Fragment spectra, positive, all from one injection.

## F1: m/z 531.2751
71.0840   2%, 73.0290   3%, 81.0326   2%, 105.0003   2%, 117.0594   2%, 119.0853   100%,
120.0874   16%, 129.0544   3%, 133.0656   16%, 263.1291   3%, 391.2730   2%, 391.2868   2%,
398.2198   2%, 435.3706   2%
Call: Not annotated. RT = 972 s

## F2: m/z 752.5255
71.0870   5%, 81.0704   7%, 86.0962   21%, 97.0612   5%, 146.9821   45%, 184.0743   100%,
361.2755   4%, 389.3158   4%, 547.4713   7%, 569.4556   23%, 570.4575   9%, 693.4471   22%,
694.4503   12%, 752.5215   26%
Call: Composition C40H76NNaO8P+; not identified further. Likely class: Glycerophospholipids. RT = 984 s.
Assigned peaks: 81.0704: C6H9+; 86.0962: C5H12N+; 146.9821: C2H5NaO4P+; 361.2755: C23H37O3+; 693.4471: C37H67NaO8P+ (loss of C3H9N); 694.4503: C37H68NaO8P+•; 752.5215: C40H76NNaO8P+ (precursor)

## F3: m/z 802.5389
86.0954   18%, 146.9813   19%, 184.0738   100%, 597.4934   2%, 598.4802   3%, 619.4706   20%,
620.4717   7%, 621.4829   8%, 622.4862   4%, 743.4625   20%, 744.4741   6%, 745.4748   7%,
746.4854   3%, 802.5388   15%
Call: Composition C44H78NNaO8P+; not identified further. Likely class: Glycerophospholipids. RT = 985 s.
Assigned peaks: 86.0954: C5H12N+; 146.9813: C2H5NaO4P+; 743.4625: C41H69NaO8P+ (loss of C3H9N); 745.4748: C41H71NaO8P+ (loss of C3H7N); 802.5388: C44H78NNaO8P+ (precursor)

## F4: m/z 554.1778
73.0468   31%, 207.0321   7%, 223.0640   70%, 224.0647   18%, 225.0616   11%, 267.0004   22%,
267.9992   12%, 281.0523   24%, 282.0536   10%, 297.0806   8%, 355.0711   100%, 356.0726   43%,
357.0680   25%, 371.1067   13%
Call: Unassigned. RT = 1005 s

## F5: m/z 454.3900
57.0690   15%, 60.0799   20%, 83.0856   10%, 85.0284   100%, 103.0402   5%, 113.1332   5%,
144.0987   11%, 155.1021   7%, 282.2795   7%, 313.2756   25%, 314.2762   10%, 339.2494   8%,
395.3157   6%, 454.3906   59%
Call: CAR 20:1, C27H51NO4, [M+H]+; acylcarnitine by its class-specific fragments. RT = 1011 s.
Assigned peaks: 57.0690: C4H9+; 60.0799: C3H10N+; 83.0856: C6H11+; 85.0284: C4H5O2+; 113.1332: C8H17+; 282.2795: C18H36NO+; 313.2756: C19H37O3+; 395.3157: C24H43O4+ (loss of C3H9N); 454.3906: C27H52NO4+ (precursor)

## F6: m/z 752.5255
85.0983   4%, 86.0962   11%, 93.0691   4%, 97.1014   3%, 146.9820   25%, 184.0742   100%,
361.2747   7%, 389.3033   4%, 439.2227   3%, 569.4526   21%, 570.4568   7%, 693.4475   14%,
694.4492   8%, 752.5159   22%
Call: Composition C40H76NNaO8P+; not identified further. Likely class: Glycerophospholipids. RT = 1061 s.
Assigned peaks: 86.0962: C5H12N+; 146.9820: C2H5NaO4P+; 361.2747: C23H37O3+; 693.4475: C37H67NaO8P+ (loss of C3H9N); 752.5159: C40H76NNaO8P+ (precursor)

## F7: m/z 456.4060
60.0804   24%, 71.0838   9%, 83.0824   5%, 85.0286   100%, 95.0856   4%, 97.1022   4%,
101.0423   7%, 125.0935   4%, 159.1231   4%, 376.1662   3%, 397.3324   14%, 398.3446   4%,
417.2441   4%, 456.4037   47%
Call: Fragments are those of a acylcarnitine. Mass fits CAR 20:0, C27H53NO4, as [M+H]+. RT = 1125 s.
Assigned peaks: 60.0804: C3H10N+; 85.0286: C4H5O2+; 97.1022: C7H13+; 397.3324: C24H45O4+ (loss of C3H9N); 456.4037: C27H54NO4+ (precursor)

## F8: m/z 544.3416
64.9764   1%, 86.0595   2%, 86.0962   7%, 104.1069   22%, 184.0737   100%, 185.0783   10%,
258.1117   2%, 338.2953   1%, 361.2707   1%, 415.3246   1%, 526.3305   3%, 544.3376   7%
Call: Lipid: LPC 20:4 (C28H50NO7P, [M+H]+). Double-bond position and branching are not determined. RT = 1165 s.
Assigned peaks: 86.0962: C5H12N+; 104.1069: C5H14NO+; 184.0737: C5H15NO4P+; 544.3376: C28H51NO7P+ (precursor)

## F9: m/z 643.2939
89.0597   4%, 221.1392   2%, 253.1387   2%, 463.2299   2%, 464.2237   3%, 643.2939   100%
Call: C33H50NaO7P2+; most likely C33H50O7P2 as [M+Na]+. No structure assigned. This ion alone may not settle the call. RT = 1177 s

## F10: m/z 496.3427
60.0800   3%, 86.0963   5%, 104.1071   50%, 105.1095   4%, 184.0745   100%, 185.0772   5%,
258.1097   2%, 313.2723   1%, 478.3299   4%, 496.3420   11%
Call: LPC 16:0, C24H50NO7P, [M+H]+; lysophosphatidylcholine by its class-specific fragments. RT = 1394 s.
Assigned peaks: 86.0963: C5H12N+; 104.1071: C5H14NO+; 496.3420: C24H51NO7P+ (precursor)

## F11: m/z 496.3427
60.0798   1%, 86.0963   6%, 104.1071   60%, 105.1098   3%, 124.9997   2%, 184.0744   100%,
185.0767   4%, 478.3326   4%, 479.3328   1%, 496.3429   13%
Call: Fragments are those of a lysophosphatidylcholine. Mass fits LPC 16:0, C24H50NO7P, as [M+H]+. RT = 1425 s.
Assigned peaks: 86.0963: C5H12N+; 104.1071: C5H14NO+; 496.3429: C24H51NO7P+ (precursor)

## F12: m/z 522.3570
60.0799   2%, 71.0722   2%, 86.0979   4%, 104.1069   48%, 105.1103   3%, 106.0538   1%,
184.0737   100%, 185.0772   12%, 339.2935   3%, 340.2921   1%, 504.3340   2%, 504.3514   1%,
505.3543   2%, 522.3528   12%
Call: Level 3: LPC 18:1 | C26H52NO7P | [M+H]+. RT = 1431 s.
Assigned peaks: 104.1069: C5H14NO+; 184.0737: C5H15NO4P+; 522.3528: C26H53NO7P+ (precursor)

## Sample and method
Instrument: 6545 Q-TOF LC/MS
Preparation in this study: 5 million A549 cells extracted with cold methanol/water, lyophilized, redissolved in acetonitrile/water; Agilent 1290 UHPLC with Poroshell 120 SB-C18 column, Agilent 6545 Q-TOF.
Run type: pooled QC
Title: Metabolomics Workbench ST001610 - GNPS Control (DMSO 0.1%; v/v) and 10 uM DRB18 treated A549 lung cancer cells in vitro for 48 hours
